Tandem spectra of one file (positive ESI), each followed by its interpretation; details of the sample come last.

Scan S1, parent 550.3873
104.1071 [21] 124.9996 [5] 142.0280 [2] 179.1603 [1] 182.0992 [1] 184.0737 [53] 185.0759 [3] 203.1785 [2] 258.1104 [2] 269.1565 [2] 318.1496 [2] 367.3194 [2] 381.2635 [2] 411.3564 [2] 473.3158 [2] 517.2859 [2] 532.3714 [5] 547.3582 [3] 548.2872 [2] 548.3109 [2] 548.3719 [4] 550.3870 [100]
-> Lipid: LPC 20:1 (C28H56NO7P, [M+H]+). Eluted at 8.6 min.
Peak formulas, by exact mass: 104.1071 = C5H14NO+ | 124.9996 = C2H6O4P+ | 184.0737 = C5H15NO4P+ | 550.3870 = precursor

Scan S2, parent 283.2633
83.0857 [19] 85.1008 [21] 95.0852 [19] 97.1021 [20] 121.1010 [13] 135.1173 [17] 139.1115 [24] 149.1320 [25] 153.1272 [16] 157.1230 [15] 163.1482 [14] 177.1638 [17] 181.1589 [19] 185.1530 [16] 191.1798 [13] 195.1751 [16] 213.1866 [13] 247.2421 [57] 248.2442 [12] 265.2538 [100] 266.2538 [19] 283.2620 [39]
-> Composition C18H35O2+; not identified further. Eluted at 8.4 min.
Peak formulas, by exact mass: 83.0857 = C6H11+ | 85.1008 = C6H13+ | 95.0852 = C7H11+ | 97.1021 = C7H13+ | 121.1010 = C9H13+ | 135.1173 = C10H15+ | 139.1115 = C9H15O+ | 149.1320 = C11H17+ | 153.1272 = C10H17O+ | 157.1230 = C9H17O2+ | 181.1589 = C12H21O+ | 185.1530 = C11H21O2+ loss of C7H14 | 195.1751 = C13H23O+ loss of C5H12O | 247.2421 = C18H31+ loss of 2 H2O | 265.2538 = C18H33O+ loss of H2O | 283.2620 = precursor

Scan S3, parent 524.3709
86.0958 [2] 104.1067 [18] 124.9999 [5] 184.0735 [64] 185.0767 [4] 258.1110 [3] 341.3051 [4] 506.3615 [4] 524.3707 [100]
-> Level 3: LPC 18:0 | C26H54NO7P | [M+H]+. Branching and the place of the chain on the backbone are not determined. Eluted at 8.4 min.
Peak formulas, by exact mass: 104.1067 = C5H14NO+ | 124.9999 = C2H6O4P+ | 184.0735 = C5H15NO4P+ | 341.3051 = C21H41O3+ | 506.3615 = C26H53NO6P+ loss of H2O | 524.3707 = precursor

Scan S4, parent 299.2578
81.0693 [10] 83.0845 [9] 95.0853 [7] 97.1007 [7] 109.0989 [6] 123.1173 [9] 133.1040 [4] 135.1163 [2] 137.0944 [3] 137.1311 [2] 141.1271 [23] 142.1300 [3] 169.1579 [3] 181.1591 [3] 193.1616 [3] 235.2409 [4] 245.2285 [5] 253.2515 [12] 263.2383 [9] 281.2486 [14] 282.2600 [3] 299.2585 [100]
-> Composition C18H35O3+; not identified further. Eluted at 8.7 min.
Peak formulas, by exact mass: 81.0693 = C6H9+ | 83.0845 = C6H11+ | 95.0853 = C7H11+ | 97.1007 = C7H13+ | 123.1173 = C9H15+ | 135.1163 = C10H15+ | 141.1271 = C9H17O+ | 169.1579 = C11H21O+ | 181.1591 = C12H21O+ | 235.2409 = C17H31+ loss of CH2O2 + H2O | 253.2515 = C17H33O+ loss of CH2O2 | 263.2383 = C18H31O+ loss of 2 H2O | 281.2486 = C18H33O2+ loss of H2O | 299.2585 = precursor

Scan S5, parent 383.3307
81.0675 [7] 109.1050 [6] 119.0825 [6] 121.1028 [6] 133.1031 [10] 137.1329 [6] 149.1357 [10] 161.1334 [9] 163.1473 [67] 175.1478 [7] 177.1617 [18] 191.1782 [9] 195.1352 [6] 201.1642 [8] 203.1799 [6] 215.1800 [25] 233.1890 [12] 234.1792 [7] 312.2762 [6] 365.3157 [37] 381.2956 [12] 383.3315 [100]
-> Composition C27H43O+; not identified further. Eluted at 8.5 min.
Peak formulas, by exact mass: 137.1329 = C10H17+ | 161.1334 = C12H17+ | 163.1473 = C12H19+ | 175.1478 = C13H19+ | 191.1782 = C14H23+ | 201.1642 = C15H21+ | 203.1799 = C15H23+ | 215.1800 = C16H23+ | 233.1890 = C16H25O+ | 383.3315 = precursor
Chance of each structure for C27H42O [M+H]+: 6% CC12CCC(O)CC1=CCC1C2CCC2(C)C(CCC3=CCCCC3)CCC12 | 5% C=C(CCC(=O)C(C)C)C1CCC2C3CC=C4CCCCC4(C)C3CCC12C | 89% not listed

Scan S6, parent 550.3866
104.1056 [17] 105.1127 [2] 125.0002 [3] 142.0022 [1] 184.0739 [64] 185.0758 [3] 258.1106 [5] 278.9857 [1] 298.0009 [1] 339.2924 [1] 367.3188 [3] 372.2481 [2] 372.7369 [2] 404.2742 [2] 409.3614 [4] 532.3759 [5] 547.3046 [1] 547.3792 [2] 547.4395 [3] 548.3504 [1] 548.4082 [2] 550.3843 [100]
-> Composition C28H57NO7P+; not identified further. Likely class: Glycerophospholipids. Eluted at 8.6 min.
Peak formulas, by exact mass: 125.0002 = C2H6O4P+ | 184.0739 = C5H15NO4P+ | 258.1106 = C8H21NO6P+ | 367.3188 = C23H43O3+ | 532.3759 = C28H55NO6P+ loss of H2O | 550.3843 = precursor

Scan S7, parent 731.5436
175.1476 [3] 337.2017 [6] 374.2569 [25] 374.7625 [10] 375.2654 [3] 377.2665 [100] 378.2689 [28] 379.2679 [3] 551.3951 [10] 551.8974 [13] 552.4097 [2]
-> Composition C42H76NaO8+; not identified further. Eluted at 9.3 min.
Peak formulas, by exact mass: 337.2017 = C19H29O5+ | 551.3951 = C32H55O7+

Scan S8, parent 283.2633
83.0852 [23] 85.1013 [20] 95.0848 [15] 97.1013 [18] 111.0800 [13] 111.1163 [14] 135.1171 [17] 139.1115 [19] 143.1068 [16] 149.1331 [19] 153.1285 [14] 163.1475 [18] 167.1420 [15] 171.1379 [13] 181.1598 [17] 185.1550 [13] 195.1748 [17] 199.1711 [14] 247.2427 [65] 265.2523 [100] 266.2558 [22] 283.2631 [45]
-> Composition C18H35O2+; not identified further. Eluted at 8.4 min.
Peak formulas, by exact mass: 83.0852 = C6H11+ | 85.1013 = C6H13+ | 95.0848 = C7H11+ | 97.1013 = C7H13+ | 111.0800 = C7H11O+ | 111.1163 = C8H15+ | 135.1171 = C10H15+ | 139.1115 = C9H15O+ | 143.1068 = C8H15O2+ | 149.1331 = C11H17+ | 171.1379 = C10H19O2+ | 195.1748 = C13H23O+ loss of C5H12O | 247.2427 = C18H31+ loss of 2 H2O | 265.2523 = C18H33O+ loss of H2O | 283.2631 = precursor

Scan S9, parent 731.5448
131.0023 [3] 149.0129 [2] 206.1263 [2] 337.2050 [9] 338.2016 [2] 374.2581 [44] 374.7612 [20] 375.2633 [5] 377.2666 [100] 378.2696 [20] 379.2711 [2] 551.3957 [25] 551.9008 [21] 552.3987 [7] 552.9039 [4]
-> Composition C42H76NaO8+; not identified further. Eluted at 9.2 min.
Peak formulas, by exact mass: 551.3957 = C32H55O7+

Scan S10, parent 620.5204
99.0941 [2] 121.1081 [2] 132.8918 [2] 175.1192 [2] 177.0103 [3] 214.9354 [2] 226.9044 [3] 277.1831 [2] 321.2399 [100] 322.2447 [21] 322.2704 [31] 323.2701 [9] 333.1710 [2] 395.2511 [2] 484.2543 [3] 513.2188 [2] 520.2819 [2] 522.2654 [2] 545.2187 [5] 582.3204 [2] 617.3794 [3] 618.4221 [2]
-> No confident match or formula. Eluted at 8.9 min.

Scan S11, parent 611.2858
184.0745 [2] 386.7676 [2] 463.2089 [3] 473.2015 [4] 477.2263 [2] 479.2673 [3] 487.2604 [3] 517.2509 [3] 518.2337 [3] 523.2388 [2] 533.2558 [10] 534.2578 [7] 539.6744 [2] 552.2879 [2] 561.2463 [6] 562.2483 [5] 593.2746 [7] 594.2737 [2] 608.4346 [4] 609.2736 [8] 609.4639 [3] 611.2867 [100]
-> Composition C35H39N4O6+; not identified further. Likely class: Tetrapyrroles and derivatives. Eluted at 9.1 min.
Peak formulas, by exact mass: 184.0745 = C10H8N4+• | 463.2089 = C28H31O6+ | 487.2604 = C30H35N2O4+ | 517.2509 = C34H33N2O3+ loss of CH6N2O3 | 518.2337 = C34H32NO4+ loss of CH7N3O2 | 533.2558 = C33H33N4O3+ loss of C2H6O3 | 534.2578 = C30H36N3O6+ loss of C5H3N | 552.2879 = C34H38N3O4+ loss of CHNO2 | 561.2463 = C34H33N4O4+ loss of CH6O2 | 593.2746 = C35H37N4O5+ loss of H2O | 611.2867 = precursor
Chance of each structure for C35H38N4O6 [M+H]+: 10% CCc1c2[nH]c(c1C)C=C1NC(=C3c4[nH]c(c(C)c4C(=O)C3C(=O)OC)C=c3[nH]c(c(C=O)c3CC)=C2)C(CCC(=O)O)C1C | 6% C=Cc1c2[nH]c(c1C=O)C=C1NC(C3=c4[nH]c(c(C)c4=C(O)C3C(=O)OC)C=c3[nH]c(c(C)c3CC)=C2)C(CCC(=O)O)C1C | 84% not listed

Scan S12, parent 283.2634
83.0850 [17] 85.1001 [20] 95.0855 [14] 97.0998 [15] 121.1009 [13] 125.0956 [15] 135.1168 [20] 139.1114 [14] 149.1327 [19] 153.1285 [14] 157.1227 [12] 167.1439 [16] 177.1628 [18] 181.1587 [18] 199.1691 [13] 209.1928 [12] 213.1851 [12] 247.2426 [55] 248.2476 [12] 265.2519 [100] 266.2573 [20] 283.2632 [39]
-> Composition C18H35O2+; not identified further. Eluted at 8.4 min.
Peak formulas, by exact mass: 83.0850 = C6H11+ | 95.0855 = C7H11+ | 121.1009 = C9H13+ | 125.0956 = C8H13O+ | 135.1168 = C10H15+ | 139.1114 = C9H15O+ | 149.1327 = C11H17+ | 157.1227 = C9H17O2+ | 167.1439 = C11H19O+ | 181.1587 = C12H21O+ | 199.1691 = C12H23O2+ loss of C6H12 | 213.1851 = C13H25O2+ loss of C5H10 | 247.2426 = C18H31+ loss of 2 H2O | 265.2519 = C18H33O+ loss of H2O | 283.2632 = precursor

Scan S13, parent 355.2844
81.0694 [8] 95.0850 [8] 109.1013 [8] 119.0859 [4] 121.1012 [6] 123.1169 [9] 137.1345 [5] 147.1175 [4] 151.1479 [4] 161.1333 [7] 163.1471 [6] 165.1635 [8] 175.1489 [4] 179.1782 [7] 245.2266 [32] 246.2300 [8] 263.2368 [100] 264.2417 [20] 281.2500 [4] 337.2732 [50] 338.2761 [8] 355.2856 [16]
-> [M+H]+ of MG 18:2, C21H38O4; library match, given at the level the spectrum supports. The chain is known only by its carbons and double bonds. Compound class: monoacylglycerol. Eluted at 9.0 min.
Peak formulas, by exact mass: 81.0694 = C6H9+ | 95.0850 = C7H11+ | 109.1013 = C8H13+ | 119.0859 = C9H11+ | 121.1012 = C9H13+ | 123.1169 = C9H15+ | 147.1175 = C11H15+ | 151.1479 = C11H19+ | 161.1333 = C12H17+ | 165.1635 = C12H21+ | 175.1489 = C13H19+ | 245.2266 = C18H29+ | 263.2368 = C18H31O+ loss of C3H8O3 | 337.2732 = C21H37O3+ loss of H2O | 355.2856 = precursor

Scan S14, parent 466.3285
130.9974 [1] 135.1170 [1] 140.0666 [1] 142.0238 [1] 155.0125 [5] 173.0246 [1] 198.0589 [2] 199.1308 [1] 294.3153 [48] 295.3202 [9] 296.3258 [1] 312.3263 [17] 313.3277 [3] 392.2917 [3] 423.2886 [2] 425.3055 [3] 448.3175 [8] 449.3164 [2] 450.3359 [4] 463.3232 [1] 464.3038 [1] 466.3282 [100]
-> Ion C23H49NO6P+, likely [M+H]+ of C23H48NO6P; structure open. Likely class: Glycerophospholipids. Eluted at 8.6 min.
Peak formulas, by exact mass: 294.3153 = C20H40N+ | 312.3263 = C20H42NO+ | 392.2917 = C20H43NO4P+ loss of C3H6O2 | 423.2886 = C21H44O6P+ loss of C2H5N | 448.3175 = C23H47NO5P+ loss of H2O | 466.3282 = precursor
Chance of each structure for C23H48NO6P [M+H]+: 9% CCCCCCCCC=CCCCCCCCCNCCOP(=O)(O)OCC(O)CO (in silico) | 91% not listed

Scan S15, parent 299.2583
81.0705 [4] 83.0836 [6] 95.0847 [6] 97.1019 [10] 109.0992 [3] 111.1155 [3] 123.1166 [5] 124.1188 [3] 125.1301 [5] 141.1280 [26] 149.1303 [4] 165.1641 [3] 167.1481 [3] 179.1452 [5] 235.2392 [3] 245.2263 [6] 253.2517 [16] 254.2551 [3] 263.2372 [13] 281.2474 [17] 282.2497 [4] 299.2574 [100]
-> Ion C18H35O3+, likely [M+H]+ of C18H34O3; structure open. Eluted at 8.7 min.
Peak formulas, by exact mass: 81.0705 = C6H9+ | 95.0847 = C7H11+ | 97.1019 = C7H13+ | 123.1166 = C9H15+ | 141.1280 = C9H17O+ | 165.1641 = C12H21+ | 245.2263 = C18H29+ loss of 3 H2O | 253.2517 = C17H33O+ loss of CH2O2 | 263.2372 = C18H31O+ loss of 2 H2O | 281.2474 = C18H33O2+ loss of H2O | 299.2574 = precursor
Chance of each structure for C18H34O3 [M+H]+: 26% 10-Oxooctadecanoic acid, CCCCCCCCC(=O)CCCCCCCCC(=O)O | 5% FA 18:1+1O, CCCCCCCCC1OC1CCCCCCCC(=O)O | 69% not listed

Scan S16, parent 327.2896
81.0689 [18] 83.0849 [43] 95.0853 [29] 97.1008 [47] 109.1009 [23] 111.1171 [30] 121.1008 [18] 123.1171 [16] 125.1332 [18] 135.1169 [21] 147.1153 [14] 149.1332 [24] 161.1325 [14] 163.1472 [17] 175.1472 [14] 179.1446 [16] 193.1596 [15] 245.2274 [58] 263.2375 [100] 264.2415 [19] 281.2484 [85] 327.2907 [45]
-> Level 3: related to FA 18:2 ethyl ester, with +H2O (+18.0106 Da). Ion formula C20H39O3+. Likely change: water added: a hydrated form, or a less dehydrated ion of the same compound. The scaffold is a hypothesis. Eluted at 9.6 min.
Peak formulas, by exact mass: 81.0689 = C6H9+ | 83.0849 = C6H11+ | 95.0853 = C7H11+ | 97.1008 = C7H13+ | 109.1009 = C8H13+ | 111.1171 = C8H15+ | 121.1008 = C9H13+ | 123.1171 = C9H15+ | 125.1332 = C9H17+ | 135.1169 = C10H15+ | 149.1332 = C11H17+ | 161.1325 = C12H17+ | 163.1472 = C12H19+ | 175.1472 = C13H19+ | 245.2274 = C18H29+ loss of C2H10O3 | 263.2375 = C18H31O+ loss of C2H8O2 | 281.2484 = C18H33O2+ loss of C2H6O | 327.2907 = precursor

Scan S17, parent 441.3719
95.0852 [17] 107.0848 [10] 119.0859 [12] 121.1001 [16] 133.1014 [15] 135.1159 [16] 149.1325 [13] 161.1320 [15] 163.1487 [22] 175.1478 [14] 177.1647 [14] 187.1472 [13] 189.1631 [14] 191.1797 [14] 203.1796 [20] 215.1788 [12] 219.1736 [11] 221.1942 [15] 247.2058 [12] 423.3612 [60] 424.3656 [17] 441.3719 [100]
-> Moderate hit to Soyaspongenol C, CC1(C)C=CC2(C)CCC3(C)C(=CCC4C5(C)CCC(O)C(C)(CO)C5CCC43C)C2C1; C30H48O2 as [M+H]+. The formula is firmer than the structure. Belongs to Lipids and lipid-like molecules > Prenol lipids. Eluted at 8.5 min.
Peak formulas, by exact mass: 95.0852 = C7H11+ | 107.0848 = C8H11+ | 119.0859 = C9H11+ | 133.1014 = C10H13+ | 135.1159 = C10H15+ | 149.1325 = C11H17+ | 161.1320 = C12H17+ | 163.1487 = C12H19+ | 175.1478 = C13H19+ | 177.1647 = C13H21+ | 187.1472 = C14H19+ | 189.1631 = C14H21+ | 191.1797 = C14H23+ | 203.1796 = C15H23+ | 215.1788 = C16H23+ | 219.1736 = C15H23O+ | 247.2058 = C17H27O+ | 423.3612 = C30H47O+ loss of H2O | 441.3719 = precursor

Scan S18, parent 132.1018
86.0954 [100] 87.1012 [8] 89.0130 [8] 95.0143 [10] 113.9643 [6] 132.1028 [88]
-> Ion C6H14NO2+, likely [M+H]+ of C6H13NO2; structure open. Likely class: Carboxylic acids and derivatives. Eluted at 9.4 min.
Peak formulas, by exact mass: 86.0954 = C5H12N+ loss of CH2O2 | 132.1028 = precursor
Chance of each structure for C6H13NO2 [M+H]+: 30% Leucine, CC(C)CC(N)C(=O)O | 70% not listed

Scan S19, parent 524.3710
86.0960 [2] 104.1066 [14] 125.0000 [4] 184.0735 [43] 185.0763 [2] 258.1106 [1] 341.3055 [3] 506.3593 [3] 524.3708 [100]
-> LPC 18:0, C26H54NO7P, [M+H]+; lysophosphatidylcholine by its class-specific fragments. Eluted at 8.4 min.
Peak formulas, by exact mass: 104.1066 = C5H14NO+ | 125.0000 = C2H6O4P+ | 184.0735 = C5H15NO4P+ | 341.3055 = C21H41O3+ | 506.3593 = C26H53NO6P+ loss of H2O | 524.3708 = precursor

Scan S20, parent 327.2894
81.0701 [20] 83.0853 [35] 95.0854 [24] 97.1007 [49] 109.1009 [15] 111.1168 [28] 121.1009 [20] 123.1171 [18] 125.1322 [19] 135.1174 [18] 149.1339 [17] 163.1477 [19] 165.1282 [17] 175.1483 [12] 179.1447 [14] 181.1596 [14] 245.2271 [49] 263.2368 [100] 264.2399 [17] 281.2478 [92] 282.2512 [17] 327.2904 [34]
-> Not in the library, but it fragments like FA 18:2 ethyl ester offset by +18.0106 = +H2O. That gives C20H39O3+. Likely change: water added: a hydrated form, or a less dehydrated ion of the same compound. The link is tentative. Eluted at 9.6 min.
Peak formulas, by exact mass: 81.0701 = C6H9+ | 83.0853 = C6H11+ | 95.0854 = C7H11+ | 97.1007 = C7H13+ | 109.1009 = C8H13+ | 111.1168 = C8H15+ | 121.1009 = C9H13+ | 123.1171 = C9H15+ | 125.1322 = C9H17+ | 135.1174 = C10H15+ | 163.1477 = C12H19+ | 165.1282 = C11H17O+ | 175.1483 = C13H19+ | 181.1596 = C12H21O+ | 245.2271 = C18H29+ loss of C2H10O3 | 263.2368 = C18H31O+ loss of C2H8O2 | 281.2478 = C18H33O2+ loss of C2H6O | 327.2904 = precursor

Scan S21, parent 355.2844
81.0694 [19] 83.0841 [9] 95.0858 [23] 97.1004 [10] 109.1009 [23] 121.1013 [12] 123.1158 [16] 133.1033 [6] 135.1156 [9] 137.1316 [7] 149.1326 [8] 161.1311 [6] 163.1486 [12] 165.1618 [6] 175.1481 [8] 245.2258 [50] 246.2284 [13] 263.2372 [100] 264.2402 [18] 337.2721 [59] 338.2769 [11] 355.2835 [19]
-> MG 18:2, C21H38O4, [M+H]+ (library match). (monoacylglycerol). Eluted at 9.0 min.
Peak formulas, by exact mass: 81.0694 = C6H9+ | 95.0858 = C7H11+ | 97.1004 = C7H13+ | 109.1009 = C8H13+ | 121.1013 = C9H13+ | 137.1316 = C10H17+ | 149.1326 = C11H17+ | 163.1486 = C12H19+ | 175.1481 = C13H19+ | 245.2258 = C18H29+ | 263.2372 = C18H31O+ loss of C3H8O3 | 337.2721 = C21H37O3+ loss of H2O | 355.2835 = precursor

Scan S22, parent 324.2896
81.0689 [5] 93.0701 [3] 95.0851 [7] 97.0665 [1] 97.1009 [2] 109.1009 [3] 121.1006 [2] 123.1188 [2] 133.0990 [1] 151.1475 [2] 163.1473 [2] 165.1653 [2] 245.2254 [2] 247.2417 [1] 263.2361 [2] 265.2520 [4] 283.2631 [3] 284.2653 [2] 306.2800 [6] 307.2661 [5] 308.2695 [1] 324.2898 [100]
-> Composition C20H38NO2+; not identified further. Eluted at 8.4 min.
Peak formulas, by exact mass: 81.0689 = C6H9+ | 93.0701 = C7H9+ | 95.0851 = C7H11+ | 97.1009 = C7H13+ | 109.1009 = C8H13+ | 121.1006 = C9H13+ | 151.1475 = C11H19+ | 163.1473 = C12H19+ | 245.2254 = C18H29+ loss of C2H9NO2 | 247.2417 = C18H31+ loss of C2H7NO2 | 263.2361 = C18H31O+ loss of C2H7NO | 265.2520 = C18H33O+ loss of C2H5NO | 283.2631 = C18H35O2+ loss of C2H3N | 306.2800 = C20H36NO+ loss of H2O | 324.2898 = precursor

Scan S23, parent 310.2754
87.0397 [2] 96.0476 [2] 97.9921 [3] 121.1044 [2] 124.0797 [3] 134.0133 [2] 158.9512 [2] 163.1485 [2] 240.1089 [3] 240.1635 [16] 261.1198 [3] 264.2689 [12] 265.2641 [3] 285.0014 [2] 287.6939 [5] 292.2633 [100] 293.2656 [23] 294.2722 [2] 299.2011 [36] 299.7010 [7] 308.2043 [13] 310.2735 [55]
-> Composition C19H36NO2+; not identified further. Eluted at 8.5 min.
Peak formulas, by exact mass: 264.2689 = C18H34N+ loss of CH2O2 | 292.2633 = C19H34NO+ loss of H2O | 310.2735 = precursor

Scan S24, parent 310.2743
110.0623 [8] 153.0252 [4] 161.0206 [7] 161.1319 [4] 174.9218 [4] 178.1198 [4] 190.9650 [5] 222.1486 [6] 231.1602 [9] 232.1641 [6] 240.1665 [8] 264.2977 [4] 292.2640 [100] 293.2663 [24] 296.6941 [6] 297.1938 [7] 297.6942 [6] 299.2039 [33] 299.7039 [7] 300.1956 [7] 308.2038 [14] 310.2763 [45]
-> Composition C19H36NO2+; not identified further. Eluted at 8.6 min.
Peak formulas, by exact mass: 161.1319 = C12H17+ | 292.2640 = C19H34NO+ loss of H2O | 310.2763 = precursor

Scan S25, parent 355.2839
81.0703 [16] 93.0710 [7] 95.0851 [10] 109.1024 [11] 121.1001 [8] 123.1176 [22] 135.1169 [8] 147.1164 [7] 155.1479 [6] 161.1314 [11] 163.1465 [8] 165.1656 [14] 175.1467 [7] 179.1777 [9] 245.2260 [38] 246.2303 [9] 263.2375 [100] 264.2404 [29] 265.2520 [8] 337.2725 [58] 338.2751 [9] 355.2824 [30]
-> C21H38O4, seen as [M+H]+: MG 18:2. Double-bond position and branching are not determined. Belongs to monoacylglycerol. Eluted at 9.0 min.
Peak formulas, by exact mass: 81.0703 = C6H9+ | 95.0851 = C7H11+ | 123.1176 = C9H15+ | 135.1169 = C10H15+ | 147.1164 = C11H15+ | 245.2260 = C18H29+ | 263.2375 = C18H31O+ loss of C3H8O3 | 265.2520 = C18H33O+ loss of C3H6O3 | 337.2725 = C21H37O3+ loss of H2O | 355.2824 = precursor

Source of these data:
Sample origin: Mus musculus
Mass spectrometer: maXis
Time: 2-3 months
Extract: ethanol-water (9:1)
Treatment: normal chow diet
Material: feces
Method: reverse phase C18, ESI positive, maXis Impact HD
Antibiotics: none
Strain: FVB
Data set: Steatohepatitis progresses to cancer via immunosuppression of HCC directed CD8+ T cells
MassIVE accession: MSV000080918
